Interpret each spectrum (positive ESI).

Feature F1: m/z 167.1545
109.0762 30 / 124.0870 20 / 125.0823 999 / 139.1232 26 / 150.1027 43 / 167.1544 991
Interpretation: Not annotated. Elutes at 11.7 min.

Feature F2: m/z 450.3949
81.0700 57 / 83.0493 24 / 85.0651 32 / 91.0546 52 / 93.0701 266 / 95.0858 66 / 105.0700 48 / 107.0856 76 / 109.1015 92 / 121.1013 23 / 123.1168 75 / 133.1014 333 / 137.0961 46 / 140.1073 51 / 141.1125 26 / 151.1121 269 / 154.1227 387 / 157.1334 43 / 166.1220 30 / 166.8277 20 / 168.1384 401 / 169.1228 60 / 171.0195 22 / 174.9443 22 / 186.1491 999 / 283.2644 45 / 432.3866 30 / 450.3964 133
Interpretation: C28H52NO3+; most likely C28H51NO3 as [M+H]+. No structure assigned. Estimated probability 0.72. Elutes at 11.7 min.
Peak formulas, by exact mass: 81.0700 C6H9+ | 91.0546 C7H7+ | 93.0701 C7H9+ | 95.0858 C7H11+ | 105.0700 C8H9+ | 107.0856 C8H11+ | 109.1015 C8H13+ | 123.1168 C9H15+ | 133.1014 C10H13+ | 137.0961 C9H13O+ | 140.1073 C8H14NO+ | 151.1121 C10H15O+ | 154.1227 C9H16NO+ | 168.1384 C10H18NO+ | 169.1228 C10H17O2+ | 186.1491 C10H20NO2+ | 283.2644 C18H35O2+ | 450.3964 C28H52NO3+ precursor

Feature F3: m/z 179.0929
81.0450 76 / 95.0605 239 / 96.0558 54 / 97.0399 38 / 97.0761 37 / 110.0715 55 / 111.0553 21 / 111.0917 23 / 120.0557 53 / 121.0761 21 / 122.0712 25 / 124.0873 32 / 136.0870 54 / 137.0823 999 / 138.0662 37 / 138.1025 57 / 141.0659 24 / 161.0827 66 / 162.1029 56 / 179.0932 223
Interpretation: Ion formula C8H11N4O+; adduct and structure open. Estimated probability 0.96. Elutes at 11.7 min.
Peak formulas, by exact mass: 81.0450 C4H5N2+ (loss of C4H6N2O) | 95.0605 C5H7N2+ (loss of C3H4N2O) | 96.0558 C4H6N3+ (loss of C4H5NO) | 110.0715 C5H8N3+ (loss of C3H3NO) | 120.0557 C6H6N3+ (loss of C2H5NO) | 136.0870 C7H10N3+ (loss of HNCO) | 137.0823 C6H9N4+ (loss of C2H2O) | 161.0827 C8H9N4+ (loss of H2O) | 179.0932 C8H11N4O+ precursor

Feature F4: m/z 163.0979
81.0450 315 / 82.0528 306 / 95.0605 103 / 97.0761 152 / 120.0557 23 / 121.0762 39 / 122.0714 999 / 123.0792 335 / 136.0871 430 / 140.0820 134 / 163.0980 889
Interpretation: Ion formula C8H11N4+; adduct and structure open. Estimated probability 1.00. Elutes at 11.8 min.
Peak formulas, by exact mass: 81.0450 C4H5N2+ (loss of C4H6N2) | 95.0605 C5H7N2+ (loss of C3H4N2) | 97.0761 C5H9N2+ (loss of C3H2N2) | 122.0714 C6H8N3+ (loss of C2H3N) | 123.0792 C6H9N3+• | 136.0871 C7H10N3+ (loss of HCN) | 163.0980 C8H11N4+ precursor

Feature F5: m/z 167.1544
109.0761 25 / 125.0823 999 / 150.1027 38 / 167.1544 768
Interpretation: No annotation. Elutes at 11.8 min.

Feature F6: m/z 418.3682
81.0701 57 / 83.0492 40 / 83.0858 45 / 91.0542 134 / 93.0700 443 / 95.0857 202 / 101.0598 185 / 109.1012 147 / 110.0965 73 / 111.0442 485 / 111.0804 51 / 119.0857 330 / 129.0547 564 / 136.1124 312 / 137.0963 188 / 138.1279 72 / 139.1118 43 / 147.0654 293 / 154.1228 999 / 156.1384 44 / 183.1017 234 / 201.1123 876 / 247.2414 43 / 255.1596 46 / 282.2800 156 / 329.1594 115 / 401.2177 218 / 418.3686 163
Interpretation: Ion formula C27H48NO2+; adduct and structure open. Another ion of the same compound would help confirm this. Estimated probability 0.94. Elutes at 11.8 min.
Peak formulas, by exact mass: 81.0701 C6H9+ | 83.0858 C6H11+ | 91.0542 C7H7+ | 93.0700 C7H9+ | 95.0857 C7H11+ | 101.0598 C5H9O2+ | 109.1012 C8H13+ | 110.0965 C7H12N+ | 111.0442 C6H7O2+ | 111.0804 C7H11O+ | 119.0857 C9H11+ | 136.1124 C9H14N+ | 137.0963 C9H13O+ | 138.1279 C9H16N+ | 139.1118 C9H15O+ | 154.1228 C9H16NO+ | 156.1384 C9H18NO+ | 247.2414 C18H31+ | 282.2800 C18H36NO+ | 418.3686 C27H48NO2+ precursor

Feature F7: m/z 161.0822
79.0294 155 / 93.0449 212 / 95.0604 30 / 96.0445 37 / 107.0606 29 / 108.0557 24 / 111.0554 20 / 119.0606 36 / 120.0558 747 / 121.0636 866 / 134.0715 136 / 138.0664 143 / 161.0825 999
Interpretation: Ion formula C8H9N4+; adduct and structure open. Estimated probability 1.00. Elutes at 11.8 min.
Peak formulas, by exact mass: 79.0294 C4H3N2+ (loss of C4H6N2) | 93.0449 C5H5N2+ (loss of C3H4N2) | 119.0606 C7H7N2+ (loss of CH2N2) | 120.0558 C6H6N3+ (loss of C2H3N) | 121.0636 C6H7N3+• | 134.0715 C7H8N3+ (loss of HCN) | 161.0825 C8H9N4+ precursor

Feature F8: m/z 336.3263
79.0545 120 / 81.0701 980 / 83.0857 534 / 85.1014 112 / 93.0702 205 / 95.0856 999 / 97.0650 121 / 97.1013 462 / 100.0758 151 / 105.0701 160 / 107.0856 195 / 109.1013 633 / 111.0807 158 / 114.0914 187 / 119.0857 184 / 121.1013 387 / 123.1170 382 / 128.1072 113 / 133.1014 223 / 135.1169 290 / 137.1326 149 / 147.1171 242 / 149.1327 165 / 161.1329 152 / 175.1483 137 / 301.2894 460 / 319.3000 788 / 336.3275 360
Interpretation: C22H42NO+; most likely C22H41NO as [M+H]+. No structure assigned. Estimated probability 0.95. Elutes at 11.8 min.
Peak formulas, by exact mass: 79.0545 C6H7+ | 81.0701 C6H9+ | 83.0857 C6H11+ | 85.1014 C6H13+ | 93.0702 C7H9+ | 95.0856 C7H11+ | 97.0650 C6H9O+ | 97.1013 C7H13+ | 100.0758 C5H10NO+ | 105.0701 C8H9+ | 107.0856 C8H11+ | 109.1013 C8H13+ | 111.0807 C7H11O+ | 114.0914 C6H12NO+ | 119.0857 C9H11+ | 121.1013 C9H13+ | 123.1170 C9H15+ | 128.1072 C7H14NO+ | 133.1014 C10H13+ | 135.1169 C10H15+ | 137.1326 C10H17+ | 147.1171 C11H15+ | 149.1327 C11H17+ | 161.1329 C12H17+ | 175.1483 C13H19+ | 301.2894 C22H37+ (loss of H2O + NH3) | 319.3000 C22H39O+ (loss of NH3) | 336.3275 C22H42NO+ precursor

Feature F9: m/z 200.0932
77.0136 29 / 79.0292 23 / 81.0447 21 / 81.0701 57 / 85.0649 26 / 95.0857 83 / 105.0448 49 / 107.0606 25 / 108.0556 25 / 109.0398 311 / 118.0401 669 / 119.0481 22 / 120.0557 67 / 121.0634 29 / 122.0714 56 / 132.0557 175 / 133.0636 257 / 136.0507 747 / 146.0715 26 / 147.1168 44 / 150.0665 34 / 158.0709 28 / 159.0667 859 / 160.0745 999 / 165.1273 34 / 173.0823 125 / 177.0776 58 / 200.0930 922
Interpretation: Ion formula C10H10N5+; adduct and structure open. Estimated probability 0.93. Elutes at 11.8 min.
Peak formulas, by exact mass: 105.0448 C6H5N2+ (loss of C4H5N3) | 118.0401 C6H4N3+ (loss of C4H6N2) | 120.0557 C6H6N3+ (loss of C4H4N2) | 122.0714 C6H8N3+ (loss of C4H2N2) | 132.0557 C7H6N3+ (loss of C3H4N2) | 133.0636 C7H7N3+• | 159.0667 C8H7N4+ (loss of C2H3N) | 160.0745 C8H8N4+• | 173.0823 C9H9N4+ (loss of HCN) | 200.0930 C10H10N5+ precursor

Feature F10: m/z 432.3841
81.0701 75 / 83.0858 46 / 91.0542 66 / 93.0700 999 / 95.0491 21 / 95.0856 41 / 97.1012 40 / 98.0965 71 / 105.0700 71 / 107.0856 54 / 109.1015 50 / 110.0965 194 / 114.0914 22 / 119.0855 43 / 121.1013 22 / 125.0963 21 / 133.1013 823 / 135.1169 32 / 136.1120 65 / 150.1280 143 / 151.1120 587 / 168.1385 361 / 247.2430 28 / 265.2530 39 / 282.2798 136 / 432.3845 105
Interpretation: C28H50NO2+; most likely C28H49NO2 as [M+H]+. No structure assigned. Estimated probability 0.77. Elutes at 11.8 min.
Peak formulas, by exact mass: 81.0701 C6H9+ | 83.0858 C6H11+ | 91.0542 C7H7+ | 93.0700 C7H9+ | 95.0856 C7H11+ | 97.1012 C7H13+ | 98.0965 C6H12N+ | 105.0700 C8H9+ | 107.0856 C8H11+ | 109.1015 C8H13+ | 110.0965 C7H12N+ | 119.0855 C9H11+ | 133.1013 C10H13+ | 136.1120 C9H14N+ | 150.1280 C10H16N+ | 151.1120 C10H15O+ | 168.1385 C10H18NO+ | 282.2798 C18H36NO+ | 432.3845 C28H50NO2+ precursor

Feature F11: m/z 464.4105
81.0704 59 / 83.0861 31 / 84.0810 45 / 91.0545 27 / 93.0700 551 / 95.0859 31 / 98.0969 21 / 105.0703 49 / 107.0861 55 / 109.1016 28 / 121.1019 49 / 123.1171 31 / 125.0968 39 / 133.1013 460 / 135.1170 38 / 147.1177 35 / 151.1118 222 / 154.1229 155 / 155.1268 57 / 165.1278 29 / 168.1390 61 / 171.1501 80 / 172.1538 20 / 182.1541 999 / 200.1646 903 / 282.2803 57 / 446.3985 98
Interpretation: Ion formula C29H54NO3+; adduct and structure open. Estimated probability 0.91. Elutes at 11.9 min.
Peak formulas, by exact mass: 81.0704 C6H9+ | 84.0810 C5H10N+ | 93.0700 C7H9+ | 105.0703 C8H9+ | 107.0861 C8H11+ | 121.1019 C9H13+ | 133.1013 C10H13+ | 151.1118 C10H15O+ | 154.1229 C9H16NO+ | 168.1390 C10H18NO+ | 182.1541 C11H20NO+ | 200.1646 C11H22NO2+ | 282.2803 C18H36NO+ | 446.3985 C29H52NO2+ (loss of H2O)

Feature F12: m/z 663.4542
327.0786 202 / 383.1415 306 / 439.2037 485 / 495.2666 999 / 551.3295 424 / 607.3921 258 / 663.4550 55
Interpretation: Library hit: Tris(2,4-di-tert-butylphenyl)phosphate; C42H63O4P; [M+H]+; CC(C)(C)c1ccc(OP(=O)(Oc2ccc(C(C)(C)C)cc2C(C)(C)C)Oc2ccc(C(C)(C)C)cc2C(C)(C)C)c(C(C)(C)C)c1. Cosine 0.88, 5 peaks. Elutes at 11.9 min.
Peak formulas, by exact mass: 383.1415 C22H24O4P+ | 439.2037 C26H32O4P+ | 495.2666 C30H40O4P+ | 551.3295 C34H48O4P+ | 607.3921 C38H56O4P+ (loss of C4H8) | 663.4550 C42H64O4P+ precursor

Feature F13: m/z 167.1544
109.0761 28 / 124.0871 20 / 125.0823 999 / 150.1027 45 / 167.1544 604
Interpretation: Not annotated. Elutes at 11.9 min.

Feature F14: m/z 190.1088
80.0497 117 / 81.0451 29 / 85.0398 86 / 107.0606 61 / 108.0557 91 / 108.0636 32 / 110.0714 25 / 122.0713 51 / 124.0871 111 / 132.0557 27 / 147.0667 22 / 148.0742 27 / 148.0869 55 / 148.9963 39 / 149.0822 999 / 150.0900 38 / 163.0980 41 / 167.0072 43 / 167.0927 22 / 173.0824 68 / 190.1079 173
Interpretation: Ion formula C9H12N5+; adduct and structure open. Estimated probability 0.99. Elutes at 11.9 min.
Peak formulas, by exact mass: 80.0497 C5H6N+ | 107.0606 C6H7N2+ (loss of C3H5N3) | 108.0557 C5H6N3+ (loss of C4H6N2) | 122.0713 C6H8N3+ (loss of C3H4N2) | 124.0871 C6H10N3+ (loss of C3H2N2) | 148.0869 C8H10N3+ (loss of CH2N2) | 149.0822 C7H9N4+ (loss of C2H3N) | 163.0980 C8H11N4+ (loss of HCN) | 173.0824 C9H9N4+ (loss of NH3) | 190.1079 C9H12N5+ precursor

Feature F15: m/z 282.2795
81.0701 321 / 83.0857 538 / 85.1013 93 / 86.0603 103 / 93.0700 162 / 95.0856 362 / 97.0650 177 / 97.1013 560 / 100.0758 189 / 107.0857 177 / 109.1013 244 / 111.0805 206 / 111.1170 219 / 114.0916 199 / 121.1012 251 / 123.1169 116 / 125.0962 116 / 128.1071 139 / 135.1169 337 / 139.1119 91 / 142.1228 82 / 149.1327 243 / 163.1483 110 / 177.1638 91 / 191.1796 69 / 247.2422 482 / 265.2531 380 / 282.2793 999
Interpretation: Lipid FA 18:1 amide (C18H35NO, [M+H]+), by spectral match. Elutes at 11.9 min.
Peak formulas, by exact mass: 81.0701 C6H9+ | 83.0857 C6H11+ | 85.1013 C6H13+ | 86.0603 C4H8NO+ | 93.0700 C7H9+ | 95.0856 C7H11+ | 97.0650 C6H9O+ | 97.1013 C7H13+ | 100.0758 C5H10NO+ | 107.0857 C8H11+ | 109.1013 C8H13+ | 111.0805 C7H11O+ | 111.1170 C8H15+ | 114.0916 C6H12NO+ | 121.1012 C9H13+ | 123.1169 C9H15+ | 125.0962 C8H13O+ | 128.1071 C7H14NO+ | 135.1169 C10H15+ | 139.1119 C9H15O+ | 142.1228 C8H16NO+ | 149.1327 C11H17+ | 247.2422 C18H31+ (loss of H2O + NH3) | 265.2531 C18H33O+ (loss of NH3) | 282.2793 C18H36NO+ precursor

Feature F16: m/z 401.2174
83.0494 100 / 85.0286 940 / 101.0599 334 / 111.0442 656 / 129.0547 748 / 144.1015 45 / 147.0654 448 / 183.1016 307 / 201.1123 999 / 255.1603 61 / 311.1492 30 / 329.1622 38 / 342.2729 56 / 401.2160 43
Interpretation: Ion formula C20H33O8+; adduct and structure open. Estimated probability 1.00. Elutes at 11.9 min.
Peak formulas, by exact mass: 83.0494 C5H7O+ | 85.0286 C4H5O2+ | 101.0599 C5H9O2+ | 111.0442 C6H7O2+ | 129.0547 C6H9O3+ | 147.0654 C6H11O4+ | 183.1016 C10H15O3+ | 201.1123 C10H17O4+ | 255.1603 C14H23O4+ | 401.2160 C20H33O8+ precursor

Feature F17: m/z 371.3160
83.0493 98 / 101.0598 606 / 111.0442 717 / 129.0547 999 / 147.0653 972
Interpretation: Level 2: Di(2-ethylhexyl) adipate | C22H42O4 | [M+H]+ | CCCCC(CC)COC(=O)CCCCC(=O)OCC(CC)CCCC. Class: Lipids and lipid-like molecules / Fatty Acyls. Elutes at 12.0 min.
Peak formulas, by exact mass: 83.0493 C5H7O+ | 101.0598 C5H9O2+ | 111.0442 C6H7O2+ | 129.0547 C6H9O3+ | 147.0653 C6H11O4+

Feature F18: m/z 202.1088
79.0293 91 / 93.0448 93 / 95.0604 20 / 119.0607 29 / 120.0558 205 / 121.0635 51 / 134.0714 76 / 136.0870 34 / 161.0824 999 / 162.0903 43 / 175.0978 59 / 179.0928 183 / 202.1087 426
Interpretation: Ion formula C10H12N5+; adduct and structure open. Estimated probability 0.99. Elutes at 12.1 min.
Peak formulas, by exact mass: 79.0293 C4H3N2+ | 93.0448 C5H5N2+ | 120.0558 C6H6N3+ (loss of C4H6N2) | 134.0714 C7H8N3+ (loss of C3H4N2) | 161.0824 C8H9N4+ (loss of C2H3N) | 175.0978 C9H11N4+ (loss of HCN) | 202.1087 C10H12N5+ precursor

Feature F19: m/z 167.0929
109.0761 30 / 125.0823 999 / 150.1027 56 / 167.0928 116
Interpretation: C7H11N4O+; most likely C7H10N4O as [M+H]+. No structure assigned. Likely class: Organonitrogen compounds. Estimated probability 0.95. Elutes at 12.1 min.
Chance of each structure for C7H10N4O [M+H]+: CC(=O)Nc1nc(C)nc(C)n1 (in silico): 0.06 | CC(=O)Nc1nnc(C)c(C)n1 (in silico): 0.05 | N-[6-(methylamino)pyrimidin-4-yl]acetamide, CNc1cc(NC(C)=O)ncn1: 0.04 | other: 0.85
Peak formulas, by exact mass: 125.0823 C5H9N4+ (loss of C2H2O) | 167.0928 C7H11N4O+ precursor

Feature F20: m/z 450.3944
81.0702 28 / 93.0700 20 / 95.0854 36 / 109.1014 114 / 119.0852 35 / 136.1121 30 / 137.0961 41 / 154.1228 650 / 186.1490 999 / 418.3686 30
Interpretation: Ion formula C28H52NO3+; adduct and structure open. Estimated probability 1.00. Elutes at 12.1 min.
Peak formulas, by exact mass: 109.1014 C8H13+ | 137.0961 C9H13O+ | 154.1228 C9H16NO+ | 186.1490 C10H20NO2+

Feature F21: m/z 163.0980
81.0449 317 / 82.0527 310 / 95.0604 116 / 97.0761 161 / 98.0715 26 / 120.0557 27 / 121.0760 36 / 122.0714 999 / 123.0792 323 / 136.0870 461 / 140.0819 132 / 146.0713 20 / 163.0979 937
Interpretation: Ion formula C8H11N4+; adduct and structure open. Estimated probability 1.00. Elutes at 12.2 min.
Peak formulas, by exact mass: 81.0449 C4H5N2+ (loss of C4H6N2) | 95.0604 C5H7N2+ (loss of C3H4N2) | 97.0761 C5H9N2+ (loss of C3H2N2) | 122.0714 C6H8N3+ (loss of C2H3N) | 123.0792 C6H9N3+• | 136.0870 C7H10N3+ (loss of HCN) | 163.0979 C8H11N4+ precursor

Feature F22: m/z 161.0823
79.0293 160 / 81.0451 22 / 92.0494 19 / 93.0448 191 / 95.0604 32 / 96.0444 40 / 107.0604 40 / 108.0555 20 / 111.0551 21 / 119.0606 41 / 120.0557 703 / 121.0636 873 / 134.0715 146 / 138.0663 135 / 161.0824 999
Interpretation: Ion formula C8H9N4+; adduct and structure open. Estimated probability 1.00. Elutes at 12.3 min.
Peak formulas, by exact mass: 79.0293 C4H3N2+ (loss of C4H6N2) | 93.0448 C5H5N2+ (loss of C3H4N2) | 107.0604 C6H7N2+ (loss of C2H2N2) | 119.0606 C7H7N2+ (loss of CH2N2) | 120.0557 C6H6N3+ (loss of C2H3N) | 121.0636 C6H7N3+• | 134.0715 C7H8N3+ (loss of HCN) | 161.0824 C8H9N4+ precursor

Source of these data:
Source given for the study: environmental samples
Instrument: Q Exactive
Preparation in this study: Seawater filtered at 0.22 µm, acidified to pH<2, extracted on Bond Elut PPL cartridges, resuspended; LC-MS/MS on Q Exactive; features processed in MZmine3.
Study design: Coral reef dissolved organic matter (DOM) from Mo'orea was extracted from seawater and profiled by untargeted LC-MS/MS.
Method: Q Exactive LC-MS/MS, PPL extract
Setting: coral reef, Mo'orea
Material: seawater DOM (PPL extract)
Project: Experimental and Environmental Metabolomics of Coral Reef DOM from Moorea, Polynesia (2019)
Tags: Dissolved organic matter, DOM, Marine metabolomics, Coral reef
